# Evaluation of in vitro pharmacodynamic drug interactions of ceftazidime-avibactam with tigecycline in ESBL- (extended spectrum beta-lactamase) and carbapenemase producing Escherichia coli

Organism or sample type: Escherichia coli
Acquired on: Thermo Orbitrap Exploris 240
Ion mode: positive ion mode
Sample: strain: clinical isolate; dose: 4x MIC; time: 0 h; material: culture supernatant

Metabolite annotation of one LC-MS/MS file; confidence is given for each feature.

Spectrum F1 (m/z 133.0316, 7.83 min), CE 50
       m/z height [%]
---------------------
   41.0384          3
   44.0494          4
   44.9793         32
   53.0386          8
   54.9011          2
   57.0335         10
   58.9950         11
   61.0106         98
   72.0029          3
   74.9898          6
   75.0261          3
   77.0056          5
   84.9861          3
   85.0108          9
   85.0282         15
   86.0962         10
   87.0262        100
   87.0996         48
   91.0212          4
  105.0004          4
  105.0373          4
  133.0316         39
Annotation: Composition C5H9O2S+; not identified further. Possibly formed in the source.
Peak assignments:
44.9793 CHS+ loss of C4H8O2
53.0386 C4H5+ loss of CH4O2S
57.0335 C3H5O+ loss of C2H4OS
58.9950 C2H3S+ loss of C3H6O2
61.0106 C2H5S+ loss of C3H4O2
74.9898 C2H3OS+ loss of C3H6O
77.0056 C2H5OS+ loss of C3H4O
85.0108 C4H5S+ loss of CH4O2
85.0282 C4H5O2+ loss of CH4S
87.0262 C4H7S+ loss of CH2O2
91.0212 C3H7OS+ loss of C2H2O
105.0004 C3H5O2S+ loss of C2H4
105.0373 C4H9OS+ loss of CO
133.0316 precursor

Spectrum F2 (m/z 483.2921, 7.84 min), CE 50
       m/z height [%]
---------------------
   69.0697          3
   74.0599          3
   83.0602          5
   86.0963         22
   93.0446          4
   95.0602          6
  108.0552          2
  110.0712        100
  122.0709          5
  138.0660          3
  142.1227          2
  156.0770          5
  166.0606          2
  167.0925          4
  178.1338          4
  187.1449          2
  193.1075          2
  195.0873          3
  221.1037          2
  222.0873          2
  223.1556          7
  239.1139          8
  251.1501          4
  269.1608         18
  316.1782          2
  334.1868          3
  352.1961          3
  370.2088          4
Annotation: Likely formula C22H38N6O6 ([M+H]+, ion C22H39N6O6+). Class: Polypeptides.
Peak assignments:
83.0602 C4H7N2+
86.0963 C5H12N+
95.0602 C5H7N2+
110.0712 C5H8N3+
122.0709 C6H8N3+
156.0770 C6H10N3O2+
167.0925 C7H11N4O+
223.1556 C11H19N4O+
239.1139 C10H15N4O3+
269.1608 C12H21N4O3+

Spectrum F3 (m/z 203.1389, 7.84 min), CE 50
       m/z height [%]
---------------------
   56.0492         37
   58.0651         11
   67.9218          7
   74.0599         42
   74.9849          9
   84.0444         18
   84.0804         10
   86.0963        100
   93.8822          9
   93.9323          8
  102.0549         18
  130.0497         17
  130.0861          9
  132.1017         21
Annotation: Composition C9H19N2O3+; not identified further.
Peak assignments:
56.0492 C3H6N+ loss of C6H13NO3
58.0651 C3H8N+ loss of C6H11NO3
74.0599 C3H8NO+ loss of C6H11NO2
84.0444 C4H6NO+ loss of C5H13NO2
84.0804 C5H10N+ loss of C4H9NO3
86.0963 C5H12N+ loss of C4H7NO3
102.0549 C4H8NO2+ loss of C5H11NO
130.0497 C5H8NO3+ loss of C4H11N
130.0861 C6H12NO2+ loss of C3H7NO
132.1017 C6H14NO2+ loss of C3H5NO

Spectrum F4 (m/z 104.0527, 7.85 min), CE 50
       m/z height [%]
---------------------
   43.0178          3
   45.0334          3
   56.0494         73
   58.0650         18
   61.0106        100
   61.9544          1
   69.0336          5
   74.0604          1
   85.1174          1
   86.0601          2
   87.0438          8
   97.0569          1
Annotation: Composition C4H10NS+; not identified further. Possibly formed in the source.
Peak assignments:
56.0494 C3H6N+ loss of CH4S
58.0650 C3H8N+ loss of CH2S
61.0106 C2H5S+ loss of C2H5N

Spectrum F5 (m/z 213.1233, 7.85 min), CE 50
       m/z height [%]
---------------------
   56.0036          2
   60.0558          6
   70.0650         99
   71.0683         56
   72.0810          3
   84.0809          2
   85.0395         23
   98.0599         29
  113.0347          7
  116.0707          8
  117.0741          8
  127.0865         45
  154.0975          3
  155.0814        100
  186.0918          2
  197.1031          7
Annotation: Composition C10H17N2O3+; not identified further.
Peak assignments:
70.0650 C4H8N+ loss of C6H9NO3
85.0395 C3H5N2O+ loss of C7H12O2
98.0599 C5H8NO+ loss of C5H9NO2
113.0347 C4H5N2O2+ loss of C6H12O
116.0707 C5H10NO2+ loss of C5H7NO
127.0865 C6H11N2O+ loss of C4H6O2
155.0814 C7H11N2O2+ loss of C3H6O

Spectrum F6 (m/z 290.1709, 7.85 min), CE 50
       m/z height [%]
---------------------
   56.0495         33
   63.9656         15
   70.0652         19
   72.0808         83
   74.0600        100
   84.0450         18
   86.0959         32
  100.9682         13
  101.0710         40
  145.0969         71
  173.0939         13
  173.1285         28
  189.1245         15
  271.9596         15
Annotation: Likely formula C12H23N3O5 ([M+H]+, ion C12H24N3O5+).
Peak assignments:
56.0495 C3H6N+
70.0652 C4H8N+
72.0808 C4H10N+
74.0600 C3H8NO+
84.0450 C4H6NO+
86.0959 C5H12N+
101.0710 C4H9N2O+ loss of C8H15NO4
145.0969 C6H13N2O2+ loss of C6H11NO3
173.0939 C10H11N3+•
173.1285 C8H17N2O2+ loss of C4H7NO3
Possible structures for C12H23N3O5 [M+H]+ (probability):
Thr-Ala-Val, CC(NC(=O)C(N)C(C)O)C(=O)NC(C(=O)O)C(C)C 45%
Ala-Thr-Val, CC(N)C(=O)NC(C(=O)NC(C(=O)O)C(C)C)C(C)O 6%
Thr-Val-Ala, CC(NC(=O)C(NC(=O)C(N)C(C)O)C(C)C)C(=O)O 4%
something else 45%

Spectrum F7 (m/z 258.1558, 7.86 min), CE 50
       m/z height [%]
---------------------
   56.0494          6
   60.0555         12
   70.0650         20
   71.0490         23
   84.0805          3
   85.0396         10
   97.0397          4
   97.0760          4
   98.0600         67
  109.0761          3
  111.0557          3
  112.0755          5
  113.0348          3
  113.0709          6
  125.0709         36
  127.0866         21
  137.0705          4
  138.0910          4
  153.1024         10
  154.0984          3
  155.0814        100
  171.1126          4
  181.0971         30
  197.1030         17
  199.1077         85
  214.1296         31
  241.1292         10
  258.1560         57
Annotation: Likely formula C10H19N5O3 ([M+H]+, ion C10H20N5O3+).
Peak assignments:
56.0494 C3H6N+
70.0650 C4H8N+ loss of C6H12N4O3
71.0490 C4H7O+ loss of C6H13N5O2
85.0396 C3H5N2O+ loss of C7H15N3O2
98.0600 C5H8NO+ loss of C5H12N4O2
112.0755 C6H10NO+ loss of C4H10N4O2
113.0709 C5H9N2O+ loss of C5H11N3O2
125.0709 C6H9N2O+ loss of C4H11N3O2
127.0866 C6H11N2O+ loss of C4H9N3O2
138.0910 C8H12NO+ loss of C2H8N4O2
153.1024 C8H13N2O+ loss of C2H7N3O2
155.0814 C7H11N2O2+ loss of C3H9N3O
181.0971 C9H13N2O2+ loss of CH7N3O
197.1030 C8H13N4O2+ loss of C2H7NO
199.1077 C9H15N2O3+ loss of CH5N3
214.1296 C8H16N5O2+ loss of C2H4O
241.1292 C10H17N4O3+ loss of NH3
258.1560 precursor
Possible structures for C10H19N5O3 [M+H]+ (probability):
CC(O)C1NC(=O)C(CCCNC(=N)N)NC1=O (in silico) 22%
something else 78%

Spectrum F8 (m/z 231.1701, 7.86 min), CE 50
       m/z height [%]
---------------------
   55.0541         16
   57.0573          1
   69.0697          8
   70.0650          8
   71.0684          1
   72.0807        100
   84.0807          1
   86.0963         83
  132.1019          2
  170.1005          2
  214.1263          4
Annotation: [M+H]+, C11H22N2O3, CCC(C)C(NC(=O)C(N)C(C)C)C(=O)O, ValylIsoleucine [level 2] No standard was run, so an isomer is possible.
Peak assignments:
55.0541 C4H7+ loss of C7H16N2O3
70.0650 C4H8N+ loss of C7H15NO3
72.0807 C4H10N+ loss of C7H13NO3
84.0807 C5H10N+ loss of C6H13NO3
86.0963 C5H12N+ loss of C6H11NO3
132.1019 C6H14NO2+ loss of C5H9NO
